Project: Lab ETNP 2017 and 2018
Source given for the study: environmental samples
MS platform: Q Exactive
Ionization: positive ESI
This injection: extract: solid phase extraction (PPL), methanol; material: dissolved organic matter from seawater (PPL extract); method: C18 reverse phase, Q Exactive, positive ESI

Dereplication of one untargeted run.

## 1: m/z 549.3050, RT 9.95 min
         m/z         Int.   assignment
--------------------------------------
     79.0544           60      C6H7+
     81.0699           22      C6H9+
     95.0491           26     C6H7O+
     95.0855           29     C7H11+
    107.0491          100     C7H7O+
    123.0802           26    C8H11O+
    131.0856           15    C10H11+
    171.1167           17    C13H15+
    185.1330           17    C14H17+
    231.1385           15  C15H19O2+
    249.1483           34  C15H21O3+
    267.1589           43  C15H23O4+
    270.3150           20
    271.3189           19
Best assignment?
Composition C30H45O9+; not identified further.

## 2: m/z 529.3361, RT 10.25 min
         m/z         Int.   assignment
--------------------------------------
     81.0700           16      C6H9+
     83.0492           11     C5H7O+
     93.0698           15      C7H9+
     95.0490           25     C6H7O+
    107.0854           20     C8H11+
    109.0648           15     C7H9O+
    109.1011          100     C8H13+
    121.1010           11     C9H13+
    123.1168           12     C9H15+
    141.0906           13   C8H13O2+
    159.1167           13    C12H15+
    169.0860           25   C9H13O3+
    193.1585           17   C13H21O+
    317.2111           12
What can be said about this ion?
Composition C28H49O9+; not identified further. This ion alone may not settle the call.

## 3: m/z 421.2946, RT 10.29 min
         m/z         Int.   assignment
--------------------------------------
     81.0700           55      C6H9+
     93.0699           44      C7H9+
     95.0491           77     C6H7O+
     95.0854           43     C7H11+
    107.0853           37     C8H11+
    109.0647           38     C7H9O+
    109.1011          100     C8H13+
    121.1013           39     C9H13+
    123.1167           42     C9H15+
    133.1012           34    C10H13+
    135.1167           35    C10H15+
    145.1011           46    C11H13+
    151.1119           36   C10H15O+
    159.1167           47    C12H15+
Annotation?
Composition C25H41O5+; not identified further.

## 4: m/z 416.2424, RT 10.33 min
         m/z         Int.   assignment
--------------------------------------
     81.0699           20      C6H9+
     95.0854           29     C7H11+
    109.1012           26     C8H13+
    121.1008           19     C9H13+
    135.1169           19    C10H15+
    137.1322           21    C10H17+
    191.1792           52    C14H23+
    262.1080           16 C14H16NO4+
    274.1075           24 C15H16NO4+
    316.1545           17 C18H22NO4+
    354.2413           26
    380.2189           15
    398.2325          100 C24H32NO4+ (H2O lost)
    416.2441           88  precursor
Best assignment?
Composition C24H34NO5+; not identified further.

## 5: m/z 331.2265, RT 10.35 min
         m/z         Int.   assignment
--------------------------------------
     81.0699           44      C6H9+
     95.0855           44     C7H11+
    107.0854           79     C8H11+
    109.1012           44     C8H13+
    119.0854           41     C9H11+
    133.1007           37    C10H13+
    183.1166           36    C14H15+
    197.1317           39    C15H17+
    257.1899           75 C18H25O+ (C3H6O2 lost)
    271.1687           38 C18H23O2+ (C3H8O lost)
    299.1634           56
    299.1996           40 C20H27O2+ (CH4O lost)
    313.2162           41 C21H29O2+ (H2O lost)
    331.2263          100  precursor
Best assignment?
Composition C21H31O3+; not identified further.

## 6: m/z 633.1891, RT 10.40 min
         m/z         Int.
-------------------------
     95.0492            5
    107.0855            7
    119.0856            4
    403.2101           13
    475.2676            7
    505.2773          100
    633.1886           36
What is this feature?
Unassigned.

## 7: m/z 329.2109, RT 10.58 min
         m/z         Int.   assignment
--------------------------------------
     81.0698           26      C6H9+
     93.0698           28      C7H9+
     95.0854           33     C7H11+
    109.1012           33     C8H13+
    119.0856           30     C9H11+
    133.1012           26    C10H13+
    135.1167           25    C10H15+
    145.1011           25    C11H13+
    159.1170           25    C12H15+
    187.1115           28   C13H15O+
    241.1233           27
    269.1900           30 C19H25O+ (C2H4O2 lost)
    297.1841           61 C20H25O2+ (CH4O lost)
    329.2109          100  precursor
Which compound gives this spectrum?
Composition C21H29O3+; not identified further.

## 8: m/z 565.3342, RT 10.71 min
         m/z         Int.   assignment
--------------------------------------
    217.1199            2 C12H18NaO2+
    253.1045            2 C11H18NaO5+
    259.1669            1 C15H24NaO2+
    303.1929            8 C17H28NaO3+
    335.2191           33 C18H32NaO4+
    443.2766            3 C25H40NaO5+
    447.2347            2 C23H36NaO7+
    475.3026           11 C26H44NaO6+ (C3H6O3 lost)
    533.3075            4 C28H46NaO8+ (CH4O lost)
    565.3346          100  precursor
Annotation?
Likely formula C29H50O9 ([M+Na]+, ion C29H50NaO9+).

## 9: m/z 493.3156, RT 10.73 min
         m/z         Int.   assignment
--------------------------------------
     81.0700           40      C6H9+
     93.0698           27      C7H9+
     95.0492           42     C6H7O+
     95.0855           34     C7H11+
    105.0698           26      C8H9+
    107.0855           25     C8H11+
    109.1012           82     C8H13+
    123.1166           34     C9H15+
    145.1012           57    C11H13+
    151.1118           30   C10H15O+
    159.1169           46    C12H15+
    193.1587          100   C13H21O+
    219.1382           31  C14H19O2+
    493.3133           53  precursor
Identity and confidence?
Composition C28H45O7+; not identified further.

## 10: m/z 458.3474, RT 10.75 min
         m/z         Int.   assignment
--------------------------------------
     85.1013           29     C6H13+
     89.0597           88
     95.0855           20     C7H11+
    109.1012           20     C8H13+
    121.0648           88     C8H9O+
    133.0859           70
    165.0910           59  C10H13O2+
    209.1171           23  C12H17O3+
    236.0554           21
    247.2051           19   C17H27O+
    291.2314           27
    315.1802          100  C16H27O6+
    440.2424           36
    441.3204           24 C25H45O6+ (NH3 lost)
Best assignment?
Composition C25H48NO6+; not identified further.

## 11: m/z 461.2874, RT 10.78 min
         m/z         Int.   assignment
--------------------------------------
     95.0853            5     C7H11+
    107.0855            4     C8H11+
    109.1013            8     C8H13+
    119.0855            3     C9H11+
    121.1012            4     C9H13+
    133.1012            3    C10H13+
    145.1012            3    C11H13+
    179.0680            8 C8H12NaO3+
    217.1205            4 C12H18NaO2+
    251.1245            5 C12H20NaO4+
    303.1935            6 C17H28NaO3+
    337.1620           25 C16H26NaO6+
    375.2141           33 C20H32NaO5+ (C5H10O lost)
    461.2885          100  precursor
Annotation?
Likely formula C25H42O6 ([M+Na]+, ion C25H42NaO6+).
Structure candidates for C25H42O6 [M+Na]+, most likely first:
  0.12 Herboxidiene, COC(C(C)O)C(C)C1OC1(C)CC(C)C=CC=C(C)C1OC(CC(=O)O)CCC1C
  0.88 not listed

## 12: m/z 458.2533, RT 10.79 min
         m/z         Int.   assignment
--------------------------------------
     81.0700           14      C6H9+
     89.0597           18
     95.0854           21     C7H11+
    109.1012           21     C8H13+
    121.0648           21     C8H9O+
    133.0858           12
    135.1166           11    C10H15+
    165.0910           13  C10H13O2+
    191.1793           17    C14H23+
    222.0396           18  C10H8NO5+
    236.0553           51 C11H10NO5+
    315.1806           23  C16H27O6+
    380.2227           11 C24H30NO3+ (C2H6O3 lost)
    440.2431          100 C26H34NO5+ (H2O lost)
Annotation?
Composition C26H36NO6+; not identified further.

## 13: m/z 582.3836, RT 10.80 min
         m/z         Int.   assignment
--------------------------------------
     81.0337           62     C5H5O+
     81.0700           24      C6H9+
     83.0857           16     C6H11+
     85.1012           16     C6H13+
     95.0855           38     C7H11+
     97.1014           17     C7H13+
     99.0439           19    C5H7O2+
    107.0858           15     C8H11+
    109.0283           20    C6H5O2+
    109.1011           24     C8H13+
    127.0386           27    C6H7O3+
    187.0598          100   C8H11O5+
    239.2371           47   C16H31O+
    425.2908           50
Annotation?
Likely formula C28H52O11 ([M+NH4]+, ion C28H56NO11+).

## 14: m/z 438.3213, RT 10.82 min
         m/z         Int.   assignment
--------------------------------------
     81.0700           35      C6H9+
     95.0856           44     C7H11+
    107.0855           34     C8H11+
    109.1011           32     C8H13+
    119.0857           29     C9H11+
    121.1012           39     C9H13+
    135.1168           27    C10H15+
    161.1325           36    C12H17+
    283.2418           30
    318.2790           35  C21H36NO+
    343.2628           33 C23H35O2+ (C2H9NO3 lost)
    402.3003           40 C25H40NO3+ (2 H2O lost)
    420.3110          100 C25H42NO4+ (H2O lost)
    438.3181           47  precursor
Best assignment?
Composition C25H44NO5+; not identified further.

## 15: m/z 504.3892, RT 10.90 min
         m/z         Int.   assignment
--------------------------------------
     81.0701            2      C6H9+
     83.0857            2     C6H11+
     85.1013            2     C6H13+
     95.0855            3     C7H11+
     97.1011            1     C7H13+
    104.1070           13   C5H14NO+
    109.1012            2     C8H13+
    123.1172            1     C9H15+
    132.1019            2  C6H14NO2+
    192.1231           10  C8H18NO4+
    248.1489            2 C11H22NO5+
    313.2739            4  C19H37O3+
    341.2688            2  C20H37O4+
    504.3899          100  precursor
What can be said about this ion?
Tentative composition C27H54NO7+. This ion alone may not settle the call.

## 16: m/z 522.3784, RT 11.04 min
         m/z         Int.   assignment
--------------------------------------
     81.0700            7      C6H9+
     83.0857            6     C6H11+
     95.0856            6     C7H11+
    107.0855            5     C8H11+
    109.1012            7     C8H13+
    114.0914            8   C6H12NO+
    119.0856            6     C9H11+
    121.1012            5     C9H13+
    133.1015            5    C10H13+
    145.1013            5    C11H13+
    147.1170            5    C11H15+
    159.1174            5    C12H15+
    504.3683           33 C30H50NO5+ (H2O lost)
    522.3802          100  precursor
Annotation?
Likely formula C30H51NO6 ([M+H]+, ion C30H52NO6+).

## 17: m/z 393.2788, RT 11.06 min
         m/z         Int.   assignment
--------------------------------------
     95.0855           10     C7H11+
    107.0856            8     C8H11+
    109.1012            9     C8H13+
    111.1169           20     C8H15+
    173.0961           22   C12H13O+
    183.1168           12    C14H15+
    199.1118           49   C14H15O+
    225.1278            8   C16H17O+
    237.1275           38   C17H17O+
    263.1434           20   C19H19O+
    265.1588           38   C19H21O+
    281.1537           23  C19H21O2+
    375.2686           28 C27H35O+ (H2O lost)
    393.2793          100  precursor
What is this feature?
Composition C27H37O2+; not identified further.

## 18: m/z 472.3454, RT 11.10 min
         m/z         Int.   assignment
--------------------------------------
     81.0700           87      C6H9+
     83.0856           59     C6H11+
     95.0855          100     C7H11+
     97.1012           60     C7H13+
    107.0855           23     C8H11+
    109.1012           68     C8H13+
    111.1168           22     C8H15+
    121.1011           36     C9H13+
    123.1168           36     C9H15+
    133.1011           24    C10H13+
    135.1167           31    C10H15+
    301.2890           47    C22H37+
    319.2996           95   C22H39O+
    336.3261           44  C22H42NO+
Identity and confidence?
Likely formula C26H49NO4S ([M+H]+, ion C26H50NO4S+).

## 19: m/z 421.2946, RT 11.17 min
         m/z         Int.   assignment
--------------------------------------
     81.0700           22      C6H9+
     89.0597           13
     93.0699           14      C7H9+
     95.0492           64     C6H7O+
     95.0855           21     C7H11+
    109.0647           18     C7H9O+
    109.1012          100     C8H13+
    121.1013           15     C9H13+
    137.0596           32    C8H9O2+
    169.0861           38   C9H13O3+
    171.1379           79  C10H19O2+
    172.1412           54
    193.1590           21   C13H21O+
    403.3033           13
Which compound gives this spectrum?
Composition C25H41O5+; not identified further.

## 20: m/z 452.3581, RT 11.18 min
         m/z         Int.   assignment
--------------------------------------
     83.0857           13     C6H11+
     85.1011           24     C6H13+
     89.0597           39    C4H9O2+
     95.0855           18     C7H11+
     97.1012           19     C7H13+
    107.0856           12     C8H11+
    109.1015           14     C8H13+
    117.0546          100    C5H9O3+
    125.0959           23    C8H13O+
    133.0859           30   C6H13O3+
    149.0233           72
    157.1221           16   C9H17O2+
    239.1474           13
    407.2932           20
What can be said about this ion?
Likely formula C23H46O7 ([M+NH4]+, ion C23H50NO7+). Class: Carboxylic acids and derivatives.
